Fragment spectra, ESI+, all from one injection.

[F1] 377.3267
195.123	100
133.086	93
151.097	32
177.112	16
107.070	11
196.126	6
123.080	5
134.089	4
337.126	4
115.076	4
Likely formula C21H44O5 ([M+H]+, ion C21H45O5+). Estimated probability 0.97. Observed at 8.1 min.
Structure candidates for C21H44O5 [M+H]+, most likely first: 0.45 2-[2-[2-(2-tridecoxyethoxy)ethoxy]ethoxy]ethanol, CCCCCCCCCCCCCOCCOCCOCCOCCO; 0.06 2-[2-[2-[2-(11-methyldodecoxy)ethoxy]ethoxy]ethoxy]ethanol, CC(C)CCCCCCCCCCOCCOCCOCCOCCO; 0.49 none of these

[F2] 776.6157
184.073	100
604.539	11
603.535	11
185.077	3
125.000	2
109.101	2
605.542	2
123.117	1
[M+H]+ of PC 35:0, C43H86NO8P (rule-based lipid annotation). Observed at 8.3 min.

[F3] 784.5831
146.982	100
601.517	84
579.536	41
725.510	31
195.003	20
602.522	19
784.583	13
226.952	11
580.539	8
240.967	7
Best ion formula, uncertain: C42H84NNaO8P+. Class: Glycerophospholipids. Estimated probability 0.63. Observed at 10.7 min.

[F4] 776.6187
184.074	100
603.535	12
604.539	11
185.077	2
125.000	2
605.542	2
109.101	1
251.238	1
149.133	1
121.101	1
[M+H]+ of PC 35:0, C43H86NO8P (rule-based lipid annotation). Observed at 10.8 min.

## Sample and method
Acquired on: Q Exactive
Run type: blank
Method: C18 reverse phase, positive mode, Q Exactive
Dataset: Populus trees 153 microbial isolates
